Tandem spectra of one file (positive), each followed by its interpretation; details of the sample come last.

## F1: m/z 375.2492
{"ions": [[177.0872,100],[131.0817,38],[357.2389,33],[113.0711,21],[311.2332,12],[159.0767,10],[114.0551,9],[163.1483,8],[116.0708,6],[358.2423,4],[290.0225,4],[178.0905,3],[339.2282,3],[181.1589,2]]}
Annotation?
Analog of 3-hydroxylauroyl threonine (CCCCCCCCCC(O)CC(=O)NC(C(=O)O)C(C)O); mass difference +57.0215, +C2H3NO. So [M+H]+ of C18H34N2O6. The scaffold is a hypothesis. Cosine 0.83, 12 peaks. RT 4.8 min.
Annotated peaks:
- 113.0711: C5H9N2O+
- 131.0817: C5H11N2O2+
- 159.0767: C6H11N2O3+
- 163.1483: C12H19+
- 177.0872: C6H13N2O4+ (loss of C12H22O2)
- 181.1589: C12H21O+ (loss of C6H14N2O5)
- 311.2332: C17H31N2O3+ (loss of CH2O2 + H2O)
- 339.2282: C18H31N2O4+ (loss of 2 H2O)
- 357.2389: C18H33N2O5+ (loss of H2O)

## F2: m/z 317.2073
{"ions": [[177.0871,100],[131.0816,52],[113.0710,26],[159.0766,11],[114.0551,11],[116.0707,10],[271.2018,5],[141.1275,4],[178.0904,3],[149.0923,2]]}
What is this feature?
Level 3: related to the [M+H]+ ion of Glu-C9:0, CCCCCCCCC(=O)NC(CCC(=O)O)C(=O)O, with +CH3N (+29.0265 Da). Formula C15H28N2O5, [M+H]+. Treat the relationship as a lead only. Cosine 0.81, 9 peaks. RT 4.8 min.
Annotated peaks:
- 113.0710: C5H9N2O+
- 114.0551: C5H8NO2+
- 131.0816: C5H11N2O2+ (loss of C10H18O3)
- 141.1275: C9H17O+ (loss of C6H12N2O4)
- 159.0766: C6H11N2O3+ (loss of C9H18O2)
- 177.0871: C6H13N2O4+ (loss of C9H16O)

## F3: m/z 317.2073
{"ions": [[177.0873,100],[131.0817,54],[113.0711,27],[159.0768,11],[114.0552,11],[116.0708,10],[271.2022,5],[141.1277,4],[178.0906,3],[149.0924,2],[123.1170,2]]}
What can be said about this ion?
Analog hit: Glu-C9:0 | CCCCCCCCC(=O)NC(CCC(=O)O)C(=O)O | [M+H]+ | delta +29.0265 | +CH3N. Likely C15H28N2O5, observed as [M+H]+. Treat the relationship as a lead only. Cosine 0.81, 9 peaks. RT 4.9 min.
Annotated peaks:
- 113.0711: C5H9N2O+
- 114.0552: C5H8NO2+
- 123.1170: C9H15+ (loss of C6H14N2O5)
- 131.0817: C5H11N2O2+ (loss of C10H18O3)
- 141.1277: C9H17O+ (loss of C6H12N2O4)
- 159.0768: C6H11N2O3+ (loss of C9H18O2)
- 177.0873: C6H13N2O4+ (loss of C9H16O)

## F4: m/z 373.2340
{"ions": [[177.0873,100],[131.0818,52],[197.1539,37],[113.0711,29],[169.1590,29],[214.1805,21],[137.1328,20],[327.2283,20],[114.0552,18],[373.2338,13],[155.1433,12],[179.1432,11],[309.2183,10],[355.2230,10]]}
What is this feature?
Ion C18H33N2O6+, likely [M+H]+ of C18H32N2O6; structure open. (p = 0.84). RT 5.0 min.
Annotated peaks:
- 113.0711: C5H9N2O+
- 114.0552: C5H8NO2+
- 131.0818: C5H11N2O2+
- 137.1328: C10H17+
- 155.1433: C10H19O+
- 169.1590: C11H21O+
- 177.0873: C6H13N2O4+ (loss of C12H20O2)
- 179.1432: C12H19O+ (loss of C6H14N2O5)
- 197.1539: C12H21O2+ (loss of C6H12N2O4)
- 214.1805: C12H24NO2+ (loss of C6H9NO4)
- 309.2183: C17H29N2O3+ (loss of CH2O2 + H2O)
- 327.2283: C17H31N2O4+ (loss of CH2O2)
- 355.2230: C18H31N2O5+ (loss of H2O)
- 373.2338: C18H33N2O6+ precursor

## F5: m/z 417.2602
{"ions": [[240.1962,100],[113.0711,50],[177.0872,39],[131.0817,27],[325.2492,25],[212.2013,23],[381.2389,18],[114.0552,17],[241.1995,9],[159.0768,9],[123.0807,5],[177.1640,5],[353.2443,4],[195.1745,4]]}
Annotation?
Ion C20H37N2O7+, likely [M+H]+ of C20H36N2O7; structure open. (p = 0.95). RT 5.0 min.
Annotated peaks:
- 113.0711: C5H9N2O+
- 114.0552: C5H8NO2+
- 123.0807: C8H11O+
- 131.0817: C5H11N2O2+
- 159.0768: C6H11N2O3+
- 177.0872: C6H13N2O4+
- 177.1640: C13H21+
- 195.1745: C13H23O+
- 212.2013: C13H26NO+
- 240.1962: C14H26NO2+ (loss of C6H11NO5)
- 325.2492: C18H33N2O3+ (loss of C2H4O4)
- 353.2443: C19H33N2O4+ (loss of CH2O2 + H2O)
- 381.2389: C20H33N2O5+ (loss of 2 H2O)

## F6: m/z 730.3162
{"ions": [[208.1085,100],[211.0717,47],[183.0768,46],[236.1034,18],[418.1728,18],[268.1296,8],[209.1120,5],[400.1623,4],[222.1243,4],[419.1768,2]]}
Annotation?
Not annotated. RT 5.2 min.

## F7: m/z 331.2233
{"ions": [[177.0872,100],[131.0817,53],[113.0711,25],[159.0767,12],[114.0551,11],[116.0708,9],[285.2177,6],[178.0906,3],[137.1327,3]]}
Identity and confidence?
Tentative composition C16H31N2O5+. Class: Carboxylic acids and derivatives. (p = 0.87). RT 5.2 min.
Annotated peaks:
- 113.0711: C5H9N2O+
- 114.0551: C5H8NO2+
- 116.0708: C5H10NO2+
- 131.0817: C5H11N2O2+
- 159.0767: C6H11N2O3+ (loss of C10H20O2)
- 177.0872: C6H13N2O4+ (loss of C10H18O)
- 285.2177: C15H29N2O3+ (loss of CH2O2)

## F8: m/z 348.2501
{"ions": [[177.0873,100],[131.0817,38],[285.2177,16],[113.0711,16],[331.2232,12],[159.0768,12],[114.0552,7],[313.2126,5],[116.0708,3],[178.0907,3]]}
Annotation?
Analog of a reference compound (CCCCCCCCCC(=O)NC(CCCNC(N)=O)C(=O)O); mass difference +18.0106, +H2O. That gives C16H34N3O5+. The link is tentative. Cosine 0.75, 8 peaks. RT 5.2 min.
Annotated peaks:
- 113.0711: C5H9N2O+
- 114.0552: C5H8NO2+
- 116.0708: C5H10NO2+
- 131.0817: C5H11N2O2+
- 159.0768: C6H11N2O3+ (loss of C10H23NO2)
- 177.0873: C6H13N2O4+ (loss of C10H21NO)
- 313.2126: C16H29N2O4+ (loss of H2O + NH3)
- 331.2232: C16H31N2O5+ (loss of NH3)

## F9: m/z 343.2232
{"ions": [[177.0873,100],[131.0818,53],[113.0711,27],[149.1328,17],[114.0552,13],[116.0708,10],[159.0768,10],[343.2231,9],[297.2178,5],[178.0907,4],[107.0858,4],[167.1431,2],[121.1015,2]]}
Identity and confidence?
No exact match. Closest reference: FA 11:1 amide of glutamic acid ([M+H]+ 314.1962), shifted by +29.0265 (+CH3N). Formula C17H30N2O5, [M+H]+. The scaffold is a hypothesis. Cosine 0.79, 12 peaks. RT 5.4 min.
Annotated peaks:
- 107.0858: C8H11+
- 113.0711: C5H9N2O+
- 114.0552: C5H8NO2+
- 121.1015: C9H13+
- 131.0818: C5H11N2O2+
- 149.1328: C11H17+ (loss of C6H14N2O5)
- 159.0768: C6H11N2O3+ (loss of C11H20O2)
- 167.1431: C11H19O+ (loss of C6H12N2O4)
- 177.0873: C6H13N2O4+ (loss of C11H18O)
- 297.2178: C16H29N2O3+ (loss of CH2O2)
- 343.2231: C17H31N2O5+ precursor

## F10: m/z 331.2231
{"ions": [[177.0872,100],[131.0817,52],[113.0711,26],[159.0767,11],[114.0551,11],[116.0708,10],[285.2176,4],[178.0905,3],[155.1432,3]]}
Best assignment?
Tentative composition C16H31N2O5+. Class: Carboxylic acids and derivatives. (p = 0.87). RT 5.4 min.
Annotated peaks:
- 113.0711: C5H9N2O+
- 114.0551: C5H8NO2+
- 116.0708: C5H10NO2+
- 131.0817: C5H11N2O2+
- 159.0767: C6H11N2O3+ (loss of C10H20O2)
- 177.0872: C6H13N2O4+ (loss of C10H18O)
- 285.2176: C15H29N2O3+ (loss of CH2O2)

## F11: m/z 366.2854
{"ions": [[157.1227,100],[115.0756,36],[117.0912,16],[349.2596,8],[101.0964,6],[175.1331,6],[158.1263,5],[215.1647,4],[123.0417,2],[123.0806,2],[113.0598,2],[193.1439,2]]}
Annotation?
Ion C18H40NO6+, likely [M+NH4]+ of C18H36O6; structure open. (p = 0.99). RT 5.4 min.
Structure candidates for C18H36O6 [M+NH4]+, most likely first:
- 1,5,9,13,17,21-hexaoxacyclotetracosane, C1COCCCOCCCOCCCOCCCOCCCOC1, p=0.08
- CC1COC(C)COC(C)COC(C)COC(C)COC(C)CO1, p=0.08
- something else, p=0.84
Annotated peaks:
- 101.0964: C6H13O+
- 115.0756: C6H11O2+
- 117.0912: C6H13O2+
- 157.1227: C9H17O2+
- 175.1331: C9H19O3+ (loss of C9H21NO3)
- 349.2596: C18H37O6+ (loss of NH3)

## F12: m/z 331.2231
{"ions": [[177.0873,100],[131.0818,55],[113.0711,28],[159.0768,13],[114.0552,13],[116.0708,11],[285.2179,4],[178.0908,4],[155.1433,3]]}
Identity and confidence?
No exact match. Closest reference: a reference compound, CCCCCCCCCC(=O)NC(CCO)C(=O)O ([M+H]+ 274.2013), shifted by +57.0215 (+C2H3NO). That gives C16H30N2O5 ([M+H]+). The link is tentative. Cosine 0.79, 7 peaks. RT 5.5 min.
Annotated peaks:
- 113.0711: C5H9N2O+
- 131.0818: C5H11N2O2+
- 155.1433: C10H19O+ (loss of C6H12N2O4)
- 159.0768: C6H11N2O3+ (loss of C10H20O2)
- 177.0873: C6H13N2O4+ (loss of C10H18O)
- 285.2179: C15H29N2O3+ (loss of CH2O2)

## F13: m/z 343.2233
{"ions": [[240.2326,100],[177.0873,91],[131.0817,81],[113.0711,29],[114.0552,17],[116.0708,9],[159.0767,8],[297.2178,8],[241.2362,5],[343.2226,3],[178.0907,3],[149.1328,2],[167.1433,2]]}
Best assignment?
Ion C17H31N2O5+, likely [M+H]+ of C17H30N2O5; structure open. Class: Carboxylic acids and derivatives. (p = 0.71). RT 5.6 min.
Annotated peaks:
- 113.0711: C5H9N2O+
- 114.0552: C5H8NO2+
- 116.0708: C5H10NO2+
- 131.0817: C5H11N2O2+
- 159.0767: C6H11N2O3+ (loss of C11H20O2)
- 177.0873: C6H13N2O4+ (loss of C11H18O)
- 240.2326: C15H30NO+ (loss of C2HNO4)
- 297.2178: C16H29N2O3+ (loss of CH2O2)
- 343.2226: C17H31N2O5+ precursor

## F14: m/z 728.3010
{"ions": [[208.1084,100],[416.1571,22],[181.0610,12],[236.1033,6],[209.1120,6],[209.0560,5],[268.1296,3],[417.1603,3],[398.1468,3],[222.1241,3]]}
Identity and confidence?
Not annotated. RT 5.8 min.

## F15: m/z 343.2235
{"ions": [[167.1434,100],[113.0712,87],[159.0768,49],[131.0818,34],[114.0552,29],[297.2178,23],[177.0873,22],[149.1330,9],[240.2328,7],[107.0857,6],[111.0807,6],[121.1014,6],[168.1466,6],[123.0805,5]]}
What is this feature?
Ion C17H31N2O5+, likely [M+H]+ of C17H30N2O5; structure open. (p = 0.93). RT 5.8 min.
Annotated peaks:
- 107.0857: C8H11+
- 111.0807: C7H11O+
- 113.0712: C5H9N2O+
- 114.0552: C5H8NO2+
- 121.1014: C9H13+
- 123.0805: C8H11O+
- 131.0818: C5H11N2O2+
- 149.1330: C11H17+ (loss of C6H14N2O5)
- 159.0768: C6H11N2O3+ (loss of C11H20O2)
- 167.1434: C11H19O+ (loss of C6H12N2O4)
- 177.0873: C6H13N2O4+ (loss of C11H18O)
- 240.2328: C15H30NO+ (loss of C2HNO4)
- 297.2178: C16H29N2O3+ (loss of CH2O2)

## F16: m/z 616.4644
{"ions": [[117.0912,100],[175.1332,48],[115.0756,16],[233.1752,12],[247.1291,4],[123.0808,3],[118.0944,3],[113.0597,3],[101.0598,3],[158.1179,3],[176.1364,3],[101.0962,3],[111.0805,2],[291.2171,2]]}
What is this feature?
[M+NH4]+ of C30H62O11: PPG (10), CC(O)COC(C)COC(C)COC(C)COC(C)COC(C)COC(C)COC(C)COC(C)COC(C)CO, or an isomer much like it. Class: Organooxygen compounds. (p = 0.92). RT 6.0 min.
Structure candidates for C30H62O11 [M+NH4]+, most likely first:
- PPG (10), CC(O)COC(C)COC(C)COC(C)COC(C)COC(C)COC(C)COC(C)COC(C)COC(C)CO, p=0.47
- CC(O)COC(C)COC(C)COC(C)COC(C)COCC(C)OCC(C)OCC(C)OCC(C)OCC(C)O, p=0.10
- something else, p=0.43
Annotated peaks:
- 115.0756: C6H11O2+
- 117.0912: C6H13O2+
- 175.1332: C9H19O3+
- 233.1752: C12H25O4+

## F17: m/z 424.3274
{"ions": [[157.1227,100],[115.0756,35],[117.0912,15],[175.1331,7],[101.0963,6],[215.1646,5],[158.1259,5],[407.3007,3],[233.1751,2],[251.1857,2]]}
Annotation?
Ion C21H46NO7+, likely [M+NH4]+ of C21H42O7; structure open. (p = 0.99). RT 6.0 min.
Structure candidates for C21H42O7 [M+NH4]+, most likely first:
- C=CCOCC(C)OCC(C)OCC(C)OCC(C)OCC(C)OCC(C)O, p=0.46
- something else, p=0.54
Annotated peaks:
- 101.0963: C6H13O+
- 115.0756: C6H11O2+
- 117.0912: C6H13O2+
- 157.1227: C9H17O2+
- 175.1331: C9H19O3+
- 215.1646: C12H23O3+

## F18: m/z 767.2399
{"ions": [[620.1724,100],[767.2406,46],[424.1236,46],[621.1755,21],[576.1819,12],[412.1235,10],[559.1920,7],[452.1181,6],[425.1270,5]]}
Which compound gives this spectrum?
No confident match or formula. RT 6.1 min.

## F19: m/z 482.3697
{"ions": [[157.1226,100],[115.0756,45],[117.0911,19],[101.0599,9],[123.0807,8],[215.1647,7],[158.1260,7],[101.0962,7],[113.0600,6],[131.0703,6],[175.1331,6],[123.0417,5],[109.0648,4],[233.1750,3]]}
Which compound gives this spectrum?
Ion C24H52NO8+, likely [M+NH4]+ of C24H48O8; structure open. Class: Organooxygen compounds. (p = 0.97). RT 6.5 min.
Structure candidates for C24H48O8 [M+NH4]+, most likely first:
- C=CCOCC(C)OCC(C)OCC(C)OCC(C)OCC(C)OCC(C)OCC(C)O (in silico), p=0.17
- something else, p=0.83
Annotated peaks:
- 101.0599: C5H9O2+
- 101.0962: C6H13O+
- 113.0600: C6H9O2+
- 115.0756: C6H11O2+
- 117.0911: C6H13O2+
- 123.0807: C8H11O+
- 131.0703: C6H11O3+
- 157.1226: C9H17O2+
- 175.1331: C9H19O3+
- 215.1647: C12H23O3+

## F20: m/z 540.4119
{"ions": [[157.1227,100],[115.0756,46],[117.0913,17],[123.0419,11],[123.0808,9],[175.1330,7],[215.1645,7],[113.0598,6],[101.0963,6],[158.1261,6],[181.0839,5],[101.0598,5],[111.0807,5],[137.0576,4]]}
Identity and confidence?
Ion C27H58NO9+, likely [M+NH4]+ of C27H54O9; structure open. Class: Organooxygen compounds. (p = 0.93). RT 6.9 min.
Structure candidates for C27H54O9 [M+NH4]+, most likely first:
- C=CCOCC(C)OCC(C)OCC(C)OCC(C)OCC(C)OCC(C)OCC(C)OCC(C)O (in silico), p=0.14
- C=CCOC(C)COC(C)COC(C)COC(C)COC(C)COC(C)COC(C)COC(C)CO (in silico), p=0.04
- something else, p=0.82
Annotated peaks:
- 101.0598: C5H9O2+
- 101.0963: C6H13O+
- 111.0807: C7H11O+
- 113.0598: C6H9O2+
- 115.0756: C6H11O2+
- 117.0913: C6H13O2+
- 123.0808: C8H11O+
- 157.1227: C9H17O2+
- 175.1330: C9H19O3+
- 215.1645: C12H23O3+

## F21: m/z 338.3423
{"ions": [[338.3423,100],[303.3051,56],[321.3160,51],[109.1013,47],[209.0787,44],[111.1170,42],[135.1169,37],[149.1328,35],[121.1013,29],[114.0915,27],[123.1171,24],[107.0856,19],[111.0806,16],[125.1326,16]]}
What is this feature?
C22H43NO, [M+H]+: FA 22:1 amide or an isomer (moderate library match). Belongs to fatty acid amide. RT 8.3 min.
Annotated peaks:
- 107.0856: C8H11+
- 109.1013: C8H13+
- 111.1170: C8H15+
- 114.0915: C6H12NO+
- 121.1013: C9H13+
- 123.1171: C9H15+
- 135.1169: C10H15+
- 149.1328: C11H17+ (loss of C11H27NO)
- 303.3051: C22H39+ (loss of H2O + NH3)
- 321.3160: C22H41O+ (loss of NH3)
- 338.3423: C22H44NO+ precursor

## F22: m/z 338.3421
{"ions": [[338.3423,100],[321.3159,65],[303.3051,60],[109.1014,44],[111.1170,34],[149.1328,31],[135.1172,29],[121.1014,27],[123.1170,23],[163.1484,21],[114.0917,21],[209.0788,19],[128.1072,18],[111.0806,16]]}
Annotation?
C22H43NO, [M+H]+: FA 22:1 amide or an isomer (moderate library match). RT 8.5 min.
Annotated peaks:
- 109.1014: C8H13+
- 111.1170: C8H15+
- 114.0917: C6H12NO+
- 121.1014: C9H13+
- 123.1170: C9H15+
- 128.1072: C7H14NO+
- 135.1172: C10H15+
- 149.1328: C11H17+ (loss of C11H27NO)
- 163.1484: C12H19+ (loss of C10H25NO)
- 303.3051: C22H39+ (loss of H2O + NH3)
- 321.3159: C22H41O+ (loss of NH3)
- 338.3423: C22H44NO+ precursor

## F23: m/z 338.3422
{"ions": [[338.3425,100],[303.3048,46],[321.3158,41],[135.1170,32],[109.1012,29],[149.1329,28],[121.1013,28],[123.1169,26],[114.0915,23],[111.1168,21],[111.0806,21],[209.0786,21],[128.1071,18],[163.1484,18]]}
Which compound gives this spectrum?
[M+H]+ of C22H43NO. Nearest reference: FA 22:1 amide; the fit is partial. Double-bond position and branching are not determined. RT 8.6 min.
Annotated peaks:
- 109.1012: C8H13+
- 111.1168: C8H15+
- 114.0915: C6H12NO+
- 121.1013: C9H13+
- 123.1169: C9H15+
- 128.1071: C7H14NO+
- 135.1170: C10H15+
- 149.1329: C11H17+ (loss of C11H27NO)
- 163.1484: C12H19+ (loss of C10H25NO)
- 303.3048: C22H39+ (loss of H2O + NH3)
- 321.3158: C22H41O+ (loss of NH3)
- 338.3425: C22H44NO+ precursor

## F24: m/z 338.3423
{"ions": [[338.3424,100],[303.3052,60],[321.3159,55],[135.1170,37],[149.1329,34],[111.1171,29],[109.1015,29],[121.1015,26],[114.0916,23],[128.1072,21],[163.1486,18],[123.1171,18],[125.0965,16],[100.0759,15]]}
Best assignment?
FA 22:1 amide, C22H43NO, [M+H]+ (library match). RT 8.8 min.
Annotated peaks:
- 109.1015: C8H13+
- 111.1171: C8H15+
- 114.0916: C6H12NO+
- 121.1015: C9H13+
- 123.1171: C9H15+
- 128.1072: C7H14NO+
- 135.1170: C10H15+
- 149.1329: C11H17+ (loss of C11H27NO)
- 163.1486: C12H19+ (loss of C10H25NO)
- 303.3052: C22H39+ (loss of H2O + NH3)
- 321.3159: C22H41O+ (loss of NH3)
- 338.3424: C22H44NO+ precursor

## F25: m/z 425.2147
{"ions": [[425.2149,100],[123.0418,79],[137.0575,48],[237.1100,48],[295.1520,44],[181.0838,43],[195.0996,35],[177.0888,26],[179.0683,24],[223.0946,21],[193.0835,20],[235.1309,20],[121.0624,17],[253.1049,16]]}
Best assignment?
Ion C20H34NaO8+, likely [M+Na]+ of C20H34O8; structure open. (p = 0.91). RT 10.2 min.
Annotated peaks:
- 121.0624: C6H10NaO+
- 123.0418: C5H8NaO2+
- 137.0575: C6H10NaO2+
- 177.0888: C9H14NaO2+
- 179.0683: C8H12NaO3+
- 181.0838: C8H14NaO3+
- 193.0835: C9H14NaO3+
- 195.0996: C9H16NaO3+
- 223.0946: C10H16NaO4+
- 235.1309: C12H20NaO3+ (loss of C8H14O5)
- 237.1100: C11H18NaO4+ (loss of C9H16O4)
- 253.1049: C11H18NaO5+ (loss of C9H16O3)
- 295.1520: C14H24NaO5+ (loss of C6H10O3)
- 425.2149: C20H34NaO8+ precursor

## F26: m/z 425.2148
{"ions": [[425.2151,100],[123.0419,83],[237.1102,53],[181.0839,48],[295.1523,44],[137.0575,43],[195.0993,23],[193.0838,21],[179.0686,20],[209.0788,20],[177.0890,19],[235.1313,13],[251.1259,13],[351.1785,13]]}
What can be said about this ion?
Ion C20H34NaO8+, likely [M+Na]+ of C20H34O8; structure open. (p = 0.91). RT 10.5 min.
Annotated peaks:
- 123.0419: C5H8NaO2+
- 137.0575: C6H10NaO2+
- 177.0890: C9H14NaO2+
- 179.0686: C8H12NaO3+
- 181.0839: C8H14NaO3+
- 193.0838: C9H14NaO3+
- 195.0993: C9H16NaO3+
- 209.0788: C9H14NaO4+
- 235.1313: C12H20NaO3+ (loss of C8H14O5)
- 237.1102: C11H18NaO4+ (loss of C9H16O4)
- 251.1259: C12H20NaO4+ (loss of C8H14O4)
- 295.1523: C14H24NaO5+ (loss of C6H10O3)
- 425.2151: C20H34NaO8+ precursor

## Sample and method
Source: Streptomyces sp.
Instrument: Q Exactive
Preparation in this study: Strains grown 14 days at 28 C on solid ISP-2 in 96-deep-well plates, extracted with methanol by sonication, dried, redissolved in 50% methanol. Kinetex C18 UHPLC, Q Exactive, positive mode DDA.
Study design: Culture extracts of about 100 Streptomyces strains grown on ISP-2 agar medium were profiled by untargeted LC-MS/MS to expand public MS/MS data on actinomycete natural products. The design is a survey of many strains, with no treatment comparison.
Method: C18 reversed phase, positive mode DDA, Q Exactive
Time: 14 days
Medium: ISP-2 agar
Material: culture extract
Extract: methanol
Data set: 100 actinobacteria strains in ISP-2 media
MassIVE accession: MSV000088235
